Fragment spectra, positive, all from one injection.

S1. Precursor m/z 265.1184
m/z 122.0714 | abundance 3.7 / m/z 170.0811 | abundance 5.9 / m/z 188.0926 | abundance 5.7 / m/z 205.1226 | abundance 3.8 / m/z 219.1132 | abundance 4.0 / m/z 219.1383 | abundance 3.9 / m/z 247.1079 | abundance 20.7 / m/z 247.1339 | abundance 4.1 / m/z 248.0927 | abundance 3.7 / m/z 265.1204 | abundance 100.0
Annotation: Unknown. Observed at 1.4 min.

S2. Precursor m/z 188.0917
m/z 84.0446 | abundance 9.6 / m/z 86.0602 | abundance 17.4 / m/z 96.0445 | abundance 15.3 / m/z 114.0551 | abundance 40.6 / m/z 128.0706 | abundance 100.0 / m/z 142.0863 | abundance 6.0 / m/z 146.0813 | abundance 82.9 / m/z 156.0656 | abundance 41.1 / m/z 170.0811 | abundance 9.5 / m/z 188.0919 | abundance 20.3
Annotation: Ion formula C8H14NO4+; adduct and structure open. Confidence 1.00. Observed at 1.4 min.
Peak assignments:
m/z 84.0446 C4H6NO+ loss of C4H8O3
m/z 86.0602 C4H8NO+ loss of C4H6O3
m/z 96.0445 C5H6NO+ loss of C3H8O3
m/z 114.0551 C5H8NO2+ loss of C3H6O2
m/z 128.0706 C6H10NO2+ loss of C2H4O2
m/z 142.0863 C7H12NO2+ loss of CH2O2
m/z 146.0813 C6H12NO3+ loss of C2H2O
m/z 156.0656 C7H10NO3+ loss of CH4O
m/z 170.0811 C8H12NO3+ loss of H2O
m/z 188.0919 precursor

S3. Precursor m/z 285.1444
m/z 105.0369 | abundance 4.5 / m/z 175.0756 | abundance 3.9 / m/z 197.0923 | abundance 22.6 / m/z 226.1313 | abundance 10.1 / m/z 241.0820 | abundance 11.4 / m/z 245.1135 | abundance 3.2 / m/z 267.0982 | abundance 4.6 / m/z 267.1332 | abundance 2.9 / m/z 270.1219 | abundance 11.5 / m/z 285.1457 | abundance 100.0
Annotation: Likely formula C13H20N2O5 ([M+H]+, ion C13H21N2O5+). Confidence 0.93. Observed at 1.4 min.
Peak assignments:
m/z 175.0756 C11H11O2+ loss of C2H10N2O3
m/z 197.0923 C9H13N2O3+ loss of C4H8O2
m/z 226.1313 C11H18N2O3+•
m/z 241.0820 C10H13N2O5+ loss of C3H8
m/z 245.1135 C10H17N2O5+ loss of C3H4
m/z 267.1332 C13H19N2O4+ loss of H2O
m/z 270.1219 C12H18N2O5+•
m/z 285.1457 precursor
Ranked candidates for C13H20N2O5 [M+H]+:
Palythene, CC=CNC1=C(OC)C(=NCC(=O)O)CC(O)(CO)C1 (0.30)
none of these (0.70)

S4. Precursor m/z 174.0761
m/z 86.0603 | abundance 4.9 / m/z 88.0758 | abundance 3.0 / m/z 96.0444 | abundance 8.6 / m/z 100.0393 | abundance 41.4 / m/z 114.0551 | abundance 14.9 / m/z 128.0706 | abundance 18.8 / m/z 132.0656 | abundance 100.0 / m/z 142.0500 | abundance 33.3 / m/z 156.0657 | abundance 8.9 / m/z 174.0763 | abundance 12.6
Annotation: Ion formula C7H12NO4+; adduct and structure open. Confidence 1.00. Observed at 1.4 min.
Peak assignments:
m/z 86.0603 C4H8NO+ loss of C3H4O3
m/z 96.0444 C5H6NO+ loss of C2H6O3
m/z 100.0393 C4H6NO2+ loss of C3H6O2
m/z 114.0551 C5H8NO2+ loss of C2H4O2
m/z 128.0706 C6H10NO2+ loss of CH2O2
m/z 132.0656 C5H10NO3+ loss of C2H2O
m/z 142.0500 C6H8NO3+ loss of CH4O
m/z 156.0657 C7H10NO3+ loss of H2O
m/z 174.0763 precursor

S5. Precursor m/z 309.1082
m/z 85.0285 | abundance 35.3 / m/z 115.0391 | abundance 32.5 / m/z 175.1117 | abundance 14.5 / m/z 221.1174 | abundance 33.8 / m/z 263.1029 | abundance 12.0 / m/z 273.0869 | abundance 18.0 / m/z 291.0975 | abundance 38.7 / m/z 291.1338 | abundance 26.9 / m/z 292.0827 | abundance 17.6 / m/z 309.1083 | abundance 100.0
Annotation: Likely formula C14H16N2O6 ([M+H]+, ion C14H17N2O6+). Confidence 0.81. Observed at 1.5 min.
Peak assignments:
m/z 85.0285 C4H5O2+
m/z 115.0391 C5H7O3+ loss of C9H10N2O3
m/z 175.1117 C12H15O+ loss of C2H2N2O5
m/z 221.1174 C13H17O3+ loss of CN2O3
m/z 263.1029 C13H15N2O4+ loss of CH2O2
m/z 273.0869 C14H13N2O4+ loss of 2 H2O
m/z 291.0975 C14H15N2O5+ loss of H2O
m/z 292.0827 C14H14NO6+ loss of NH3
m/z 309.1083 precursor

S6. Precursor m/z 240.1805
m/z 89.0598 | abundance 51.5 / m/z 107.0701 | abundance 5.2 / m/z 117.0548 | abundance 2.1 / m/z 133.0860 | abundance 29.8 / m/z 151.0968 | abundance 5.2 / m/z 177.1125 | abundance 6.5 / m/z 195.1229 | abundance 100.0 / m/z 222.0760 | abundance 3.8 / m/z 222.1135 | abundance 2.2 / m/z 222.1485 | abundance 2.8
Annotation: Likely formula C10H22O5 ([M+NH4]+, ion C10H26NO5+). Confidence 0.94. Observed at 1.5 min.
Peak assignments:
m/z 89.0598 C4H9O2+ loss of C6H17NO3
m/z 107.0701 C4H11O3+ loss of C6H15NO2
m/z 151.0968 C6H15O4+ loss of C4H11NO
m/z 177.1125 C8H17O4+ loss of C2H9NO
m/z 195.1229 C8H19O5+ loss of C2H7N
Ranked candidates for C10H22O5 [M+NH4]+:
3,6,9,12-Tetraoxatetradecan-1-ol, CCOCCOCCOCCOCCO (0.43)
none of these (0.57)

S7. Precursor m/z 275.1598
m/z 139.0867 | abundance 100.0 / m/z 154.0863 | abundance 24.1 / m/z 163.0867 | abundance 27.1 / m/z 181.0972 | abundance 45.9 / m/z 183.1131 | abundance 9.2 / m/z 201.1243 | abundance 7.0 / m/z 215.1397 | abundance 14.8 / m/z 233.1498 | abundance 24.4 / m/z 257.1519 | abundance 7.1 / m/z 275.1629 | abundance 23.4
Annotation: Ion formula C12H23N2O5+; adduct and structure open. Confidence 0.95. Observed at 1.8 min.
Peak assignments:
m/z 139.0867 C7H11N2O+ loss of C5H12O4
m/z 154.0863 C8H12NO2+ loss of C4H11NO3
m/z 163.0867 C9H11N2O+ loss of C3H12O4
m/z 181.0972 C9H13N2O2+ loss of C3H10O3
m/z 183.1131 C9H15N2O2+ loss of C3H8O3
m/z 201.1243 C9H17N2O3+ loss of C3H6O2
m/z 215.1397 C10H19N2O3+ loss of C2H4O2
m/z 233.1498 C10H21N2O4+ loss of C2H2O
m/z 275.1629 precursor

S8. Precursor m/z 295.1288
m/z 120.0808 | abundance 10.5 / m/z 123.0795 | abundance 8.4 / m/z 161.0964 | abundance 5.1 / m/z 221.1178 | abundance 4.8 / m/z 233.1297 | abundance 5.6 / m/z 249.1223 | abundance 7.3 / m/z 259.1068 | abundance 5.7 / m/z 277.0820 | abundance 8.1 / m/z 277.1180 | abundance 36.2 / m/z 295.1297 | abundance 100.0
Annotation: Ion formula C14H19N2O5+; adduct and structure open. Confidence 0.99. Observed at 1.8 min.
Peak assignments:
m/z 120.0808 C8H10N+ loss of C6H9NO5
m/z 161.0964 C11H13O+ loss of C3H6N2O4
m/z 221.1178 C13H17O3+ loss of CH2N2O2
m/z 277.1180 C14H17N2O4+ loss of H2O
m/z 295.1297 precursor

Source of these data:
Source given for the study: environmental samples
Instrument: Q Exactive
Material: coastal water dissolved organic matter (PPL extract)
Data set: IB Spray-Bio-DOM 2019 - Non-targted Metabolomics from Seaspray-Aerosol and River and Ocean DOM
